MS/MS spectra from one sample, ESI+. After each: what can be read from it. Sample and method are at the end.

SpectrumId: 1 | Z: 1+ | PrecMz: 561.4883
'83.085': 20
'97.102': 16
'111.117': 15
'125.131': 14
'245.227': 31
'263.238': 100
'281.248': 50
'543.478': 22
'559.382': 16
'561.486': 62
The ion is C36H65O4+. Likely class: Fatty Acyls. Confidence 1.00. RT 10.2 min.
Fragment ions: m/z 83.085 C6H11+; m/z 97.102 C7H13+; m/z 111.117 C8H15+; m/z 245.227 C18H29+; m/z 263.238 C18H31O+; m/z 281.248 C18H33O2+; m/z 543.478 C36H63O3+ loss of H2O; m/z 561.486 C36H65O4+ (precursor)

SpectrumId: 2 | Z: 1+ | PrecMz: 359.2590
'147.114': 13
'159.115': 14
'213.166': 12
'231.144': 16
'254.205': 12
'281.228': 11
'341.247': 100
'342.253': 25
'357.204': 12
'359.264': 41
The ion is C23H35O3+. Likely class: Steroids and steroid derivatives. Possibly formed in the source. Confidence 1.00. RT 6.2 min.
Fragment ions: m/z 254.205 C19H26+•; m/z 281.228 C21H29+ loss of C2H6O3; m/z 341.247 C23H33O2+ loss of H2O

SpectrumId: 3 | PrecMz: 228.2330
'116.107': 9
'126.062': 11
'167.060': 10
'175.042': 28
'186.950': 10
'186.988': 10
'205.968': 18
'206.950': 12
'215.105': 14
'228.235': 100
No annotation. RT 8.9 min.

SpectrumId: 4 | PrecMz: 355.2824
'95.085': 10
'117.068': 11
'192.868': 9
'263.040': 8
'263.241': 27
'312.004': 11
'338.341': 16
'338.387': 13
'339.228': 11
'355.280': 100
Unassigned. RT 9.5 min.

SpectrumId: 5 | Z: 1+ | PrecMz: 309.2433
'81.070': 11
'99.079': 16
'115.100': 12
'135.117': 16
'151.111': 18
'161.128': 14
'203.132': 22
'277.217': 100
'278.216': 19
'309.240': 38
The ion is C19H33O3+. Confidence 0.97. RT 9.8 min.
Fragment ions: m/z 81.070 C6H9+; m/z 135.117 C10H15+; m/z 151.111 C10H15O+; m/z 277.217 C18H29O2+ loss of CH4O; m/z 309.240 C19H33O3+ (precursor)

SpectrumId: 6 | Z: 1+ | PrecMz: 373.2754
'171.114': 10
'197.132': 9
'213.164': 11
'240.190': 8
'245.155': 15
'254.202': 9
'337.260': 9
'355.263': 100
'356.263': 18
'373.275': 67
The ion is C24H37O3+. Likely class: Steroids and steroid derivatives. Confidence 1.00. RT 6.6 min.
Chance of each structure for C24H40O5 [M+H-2H2O]+: cholic acid, CC(CCC(=O)O)C1CCC2C3C(O)CC4CC(O)CCC4(C)C3CC(O)C12C (0.10); something else (0.90)
Fragment ions: m/z 213.164 C16H21+; m/z 245.155 C16H21O2+; m/z 355.263 C24H35O2+ loss of H2O; m/z 373.275 C24H37O3+ (precursor)

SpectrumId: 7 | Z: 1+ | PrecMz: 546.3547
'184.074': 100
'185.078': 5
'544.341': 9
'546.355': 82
Likely formula C28H52NO7P ([M+H]+, ion C28H53NO7P+). Likely class: Glycerophospholipids. Confidence 0.80. RT 8.2 min.
Fragment ions: m/z 184.074 C5H15NO4P+; m/z 546.355 C28H53NO7P+ (precursor)

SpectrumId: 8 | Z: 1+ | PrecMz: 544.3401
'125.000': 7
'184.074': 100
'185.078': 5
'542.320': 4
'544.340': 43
Likely formula C28H50NO7P ([M+H]+, ion C28H51NO7P+). Confidence 0.97. RT 7.9 min.
Fragment ions: m/z 125.000 C2H6O4P+; m/z 184.074 C5H15NO4P+; m/z 544.340 C28H51NO7P+ (precursor)

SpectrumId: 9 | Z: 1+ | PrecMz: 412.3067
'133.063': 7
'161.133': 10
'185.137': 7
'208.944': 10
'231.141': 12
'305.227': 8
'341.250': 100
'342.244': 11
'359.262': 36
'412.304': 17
The ion is C23H42NO5+. Likely class: Steroids and steroid derivatives. Confidence 0.98. RT 6.1 min.
Chance of each structure for C23H38O5 [M+NH4]+: Norcholic acid, CC(CC(=O)O)C1CCC2C3C(O)CC4CC(O)CCC4(C)C3CC(O)C12C (0.14); CC(CCC(=O)O)C1CCC2C1C(O)CC1C2C(O)CC2CC(O)CCC21C (0.10); CC(CCC(=O)O)C1CCC2C3C(O)CC4CC(O)CCC4C3CC(O)C12C (0.06); CC12CCC(O)CC1CC(O)C1C2CC(O)C2(C)C(CCCC(=O)O)CCC12 (0.05); Noravicholic acid, CC(CC(=O)O)C1C(O)CC2C3C(O)CC4CC(O)CCC4(C)C3CCC21C (0.04); something else (0.61)
Fragment ions: m/z 161.133 C12H17+; m/z 341.250 C23H33O2+ loss of H9NO3; m/z 342.244 C22H32NO2+ loss of CH10O3; m/z 412.304 C23H42NO5+ (precursor)

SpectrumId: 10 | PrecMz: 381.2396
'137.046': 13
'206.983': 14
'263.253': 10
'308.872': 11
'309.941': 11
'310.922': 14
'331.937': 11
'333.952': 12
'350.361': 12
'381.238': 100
Unassigned. RT 9.4 min.

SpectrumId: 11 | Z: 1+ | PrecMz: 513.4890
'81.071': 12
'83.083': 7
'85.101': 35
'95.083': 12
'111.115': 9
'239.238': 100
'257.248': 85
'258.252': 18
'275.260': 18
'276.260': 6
The ion is C32H65O4+. Confidence 0.99. RT 10.7 min.
Fragment ions: m/z 81.071 C6H9+; m/z 85.101 C6H13+; m/z 239.238 C16H31O+; m/z 257.248 C16H33O2+; m/z 275.260 C16H35O3+

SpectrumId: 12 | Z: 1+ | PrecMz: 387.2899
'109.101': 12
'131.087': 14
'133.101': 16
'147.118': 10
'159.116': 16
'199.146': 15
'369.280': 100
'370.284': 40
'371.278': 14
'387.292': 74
The ion is C25H39O3+. Confidence 0.98. RT 7.0 min.
Fragment ions: m/z 109.101 C8H13+; m/z 133.101 C10H13+; m/z 369.280 C25H37O2+ loss of H2O; m/z 387.292 C25H39O3+ (precursor)

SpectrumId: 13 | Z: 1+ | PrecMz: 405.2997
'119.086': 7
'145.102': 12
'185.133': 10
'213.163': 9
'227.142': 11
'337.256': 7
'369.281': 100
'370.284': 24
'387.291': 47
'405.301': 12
The ion is C25H41O4+. Likely class: Steroids and steroid derivatives. Confidence 1.00. RT 7.5 min.
Fragment ions: m/z 119.086 C9H11+; m/z 145.102 C11H13+; m/z 185.133 C14H17+; m/z 369.281 C25H37O2+ loss of 2 H2O; m/z 387.291 C25H39O3+ loss of H2O; m/z 405.301 C25H41O4+ (precursor)

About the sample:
Source: Mus musculus
Mass spectrometer: maXis
Material: liver
Treatment: poly I:C, no Streptococcus
Dataset: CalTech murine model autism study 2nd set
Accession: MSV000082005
